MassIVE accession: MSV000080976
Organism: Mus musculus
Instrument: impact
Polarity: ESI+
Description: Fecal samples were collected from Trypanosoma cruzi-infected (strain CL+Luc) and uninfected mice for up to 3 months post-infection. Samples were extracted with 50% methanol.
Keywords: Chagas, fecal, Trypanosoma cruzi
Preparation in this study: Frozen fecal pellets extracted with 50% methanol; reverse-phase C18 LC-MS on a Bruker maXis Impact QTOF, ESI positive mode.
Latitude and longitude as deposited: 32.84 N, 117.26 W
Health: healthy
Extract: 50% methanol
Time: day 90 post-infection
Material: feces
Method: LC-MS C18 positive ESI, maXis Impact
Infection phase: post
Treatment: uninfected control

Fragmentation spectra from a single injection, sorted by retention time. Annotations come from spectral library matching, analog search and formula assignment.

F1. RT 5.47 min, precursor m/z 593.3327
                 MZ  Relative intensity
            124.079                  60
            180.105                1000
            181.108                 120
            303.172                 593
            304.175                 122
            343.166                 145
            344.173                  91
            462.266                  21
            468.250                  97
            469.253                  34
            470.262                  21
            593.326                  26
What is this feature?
Ion C33H45N4O6+, likely [M+H]+ of C33H44N4O6; structure open. Class: Tetrapyrroles and derivatives. (p = 0.98).
Assigned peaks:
- 180.105 C10H14NO2+
Possible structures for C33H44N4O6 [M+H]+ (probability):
- Urobilinogen, CCC1=C(C)C(Cc2[nH]c(Cc3[nH]c(CC4NC(=O)C(C)=C4CC)c(C)c3CCC(=O)O)c(CCC(=O)O)c2C)NC1=O (0.47)
- CCC1=C(C)C(Cc2[nH]c(Cc3[nH]c(CC4NC(=O)C(CC)=C4C)c(C)c3CCC(=O)O)c(CCC(=O)O)c2C)NC1=O (0.14)
- not listed (0.39)

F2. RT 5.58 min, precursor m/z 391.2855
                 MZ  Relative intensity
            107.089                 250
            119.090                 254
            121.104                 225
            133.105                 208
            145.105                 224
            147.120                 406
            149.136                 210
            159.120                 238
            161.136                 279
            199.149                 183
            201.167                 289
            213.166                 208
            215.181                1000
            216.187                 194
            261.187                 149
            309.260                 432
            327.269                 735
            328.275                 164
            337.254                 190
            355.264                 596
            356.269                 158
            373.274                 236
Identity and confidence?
12-Ketolithocholic acid, C24H38O4, [M+H]+, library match (level 2). SMILES CC(CCC(=O)O)C1CCC2C3CCC4CC(O)CCC4(C)C3CC(=O)C12C.
Assigned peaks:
- 199.149 C15H19+
- 201.167 C15H21+
- 213.166 C16H21+
- 215.181 C16H23+
- 261.187 C17H25O2+
- 309.260 C23H33+
- 327.269 C23H35O+
- 337.254 C24H33O+
- 355.264 C24H35O2+
- 373.274 C24H37O3+

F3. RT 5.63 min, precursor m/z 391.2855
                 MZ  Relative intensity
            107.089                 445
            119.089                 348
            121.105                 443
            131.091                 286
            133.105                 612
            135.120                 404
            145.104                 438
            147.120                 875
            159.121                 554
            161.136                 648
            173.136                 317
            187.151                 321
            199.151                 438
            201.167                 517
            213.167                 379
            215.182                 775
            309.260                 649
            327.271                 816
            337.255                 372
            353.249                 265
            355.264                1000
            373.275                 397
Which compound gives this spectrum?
C24H38O4, seen as [M+H]+. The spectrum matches 12-Ketolithocholic acid, C(CC(=O)O)C(C)C1CCC2C3CCC4CC(O)CCC4(C)C3CC(=O)C12C (MSI level 2). Compound class: Steroids and steroid derivatives.
Assigned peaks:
- 187.151 C14H19+
- 199.151 C15H19+
- 213.167 C16H21+
- 215.182 C16H23+
- 309.260 C23H33+
- 327.271 C23H35O+
- 337.255 C24H33O+
- 355.264 C24H35O2+
- 373.275 C24H37O3+

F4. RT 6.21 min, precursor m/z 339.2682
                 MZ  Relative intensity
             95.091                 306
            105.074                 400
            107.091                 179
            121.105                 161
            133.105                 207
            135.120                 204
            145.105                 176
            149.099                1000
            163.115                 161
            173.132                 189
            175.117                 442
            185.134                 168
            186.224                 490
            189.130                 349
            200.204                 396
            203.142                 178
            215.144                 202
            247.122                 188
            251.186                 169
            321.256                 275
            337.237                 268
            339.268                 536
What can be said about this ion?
No confident match or formula.

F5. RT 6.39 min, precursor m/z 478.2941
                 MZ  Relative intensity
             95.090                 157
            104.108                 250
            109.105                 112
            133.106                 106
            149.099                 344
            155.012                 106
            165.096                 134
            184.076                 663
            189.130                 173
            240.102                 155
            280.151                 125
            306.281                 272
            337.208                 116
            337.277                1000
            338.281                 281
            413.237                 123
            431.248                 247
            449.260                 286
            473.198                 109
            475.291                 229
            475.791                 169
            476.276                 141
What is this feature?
Ion formula C23H45NO7P+; adduct and structure open. Class: Glycerophospholipids. (p = 0.94).
Assigned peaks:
- 104.108 C5H14NO+
- 155.012 C3H8O5P+
- 184.076 C5H15NO4P+
- 189.130 C13H17O+
- 240.102 C8H19NO5P+
- 306.281 C20H36NO+
- 337.277 C21H37O3+

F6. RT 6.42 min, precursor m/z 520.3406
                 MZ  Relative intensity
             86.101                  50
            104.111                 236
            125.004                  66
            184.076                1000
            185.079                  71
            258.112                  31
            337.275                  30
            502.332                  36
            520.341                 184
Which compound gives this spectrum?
Lipid LPC 18:2 (C26H50NO7P, [M+H]+), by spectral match. Belongs to lysophosphatidylcholine.
Assigned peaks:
- 502.332 C26H49NO6P+
- 520.341 C26H51NO7P+ (precursor)

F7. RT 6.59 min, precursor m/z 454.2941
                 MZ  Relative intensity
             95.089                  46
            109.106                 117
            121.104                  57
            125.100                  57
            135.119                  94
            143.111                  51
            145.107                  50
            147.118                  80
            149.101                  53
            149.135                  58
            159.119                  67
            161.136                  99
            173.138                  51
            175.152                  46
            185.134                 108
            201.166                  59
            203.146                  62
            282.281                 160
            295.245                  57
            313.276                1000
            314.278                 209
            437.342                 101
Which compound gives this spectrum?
lysophosphatidylethanolamine; LPE 16:0; C21H44NO7P; [M+H]+.
Assigned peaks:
- 135.119 C10H15+
- 147.118 C11H15+
- 149.135 C11H17+
- 159.119 C12H15+
- 185.134 C14H17+
- 201.166 C15H21+
- 203.146 C14H19O+
- 282.281 C18H36NO+
- 313.276 C19H37O3+

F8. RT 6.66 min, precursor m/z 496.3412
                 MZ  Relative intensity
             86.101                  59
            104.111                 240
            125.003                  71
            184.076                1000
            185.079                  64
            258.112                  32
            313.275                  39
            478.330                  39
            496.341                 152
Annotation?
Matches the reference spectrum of LPC 16:0: C24H51NO7P, ion [M]+. Compound class: lysophosphatidylcholine.
Assigned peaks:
- 258.112 C8H21NO6P+
- 313.275 C19H37O3+
- 478.330 C24H49NO6P+
- 496.341 C24H51NO7P+ (precursor)

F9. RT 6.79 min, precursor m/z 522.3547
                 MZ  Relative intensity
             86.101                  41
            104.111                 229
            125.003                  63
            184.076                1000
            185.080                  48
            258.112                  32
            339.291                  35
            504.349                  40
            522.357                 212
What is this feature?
Lipid LPC 18:1 (C26H52NO7P, [M+H]+), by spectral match. Double-bond position and branching are not determined.
Assigned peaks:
- 258.112 C8H21NO6P+
- 339.291 C21H39O3+
- 504.349 C26H51NO6P+
- 522.357 C26H53NO7P+ (precursor)

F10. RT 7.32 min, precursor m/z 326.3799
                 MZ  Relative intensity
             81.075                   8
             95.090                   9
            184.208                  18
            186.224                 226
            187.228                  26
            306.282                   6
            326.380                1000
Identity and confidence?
Didecyl-dimethylammonium, CCCCCCCCCC[N+](C)(C)CCCCCCCCCC or a close isomer (C22H48N, [M]+). Class: Organonitrogen compounds. (p = 0.96).
Assigned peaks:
- 184.208 C12H26N+
- 186.224 C12H28N+
- 326.380 C22H48N+ (precursor)
Possible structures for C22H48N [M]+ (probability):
- Didecyl-dimethylammonium, CCCCCCCCCC[N+](C)(C)CCCCCCCCCC (0.96)
- not listed (0.04)

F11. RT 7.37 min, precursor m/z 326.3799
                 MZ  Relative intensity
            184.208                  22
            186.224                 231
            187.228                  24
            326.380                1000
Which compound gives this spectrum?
Didecyl-dimethylammonium, CCCCCCCCCC[N+](C)(C)CCCCCCCCCC or a close isomer (C22H48N, [M]+). Class: Organonitrogen compounds. (p = 0.96).
Assigned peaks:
- 184.208 C12H26N+
- 186.224 C12H28N+
- 326.380 C22H48N+ (precursor)
Possible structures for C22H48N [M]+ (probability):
- Didecyl-dimethylammonium, CCCCCCCCCC[N+](C)(C)CCCCCCCCCC (0.96)
- not listed (0.04)

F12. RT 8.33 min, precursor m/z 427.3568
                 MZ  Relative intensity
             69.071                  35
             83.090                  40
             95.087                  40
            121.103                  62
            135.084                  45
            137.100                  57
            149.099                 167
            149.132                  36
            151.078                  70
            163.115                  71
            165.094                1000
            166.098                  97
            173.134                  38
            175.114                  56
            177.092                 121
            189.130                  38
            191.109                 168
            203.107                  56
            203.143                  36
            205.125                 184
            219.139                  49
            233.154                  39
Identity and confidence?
Ion formula C29H47O2+; adduct and structure open. Class: Prenol lipids. (p = 0.94).
Assigned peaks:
- 121.103 C9H13+
- 165.094 C10H13O2+
- 175.114 C12H15O+
- 177.092 C11H13O2+
- 191.109 C12H15O2+
- 203.107 C13H15O2+
- 205.125 C13H17O2+
- 219.139 C14H19O2+
Possible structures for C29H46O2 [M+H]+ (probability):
- CC(C)=CCCC(C)=CCCC(C)CCCC1(C)CCc2c(C)c(O)c(C)c(C)c2O1 (0.48)
- not listed (0.52)
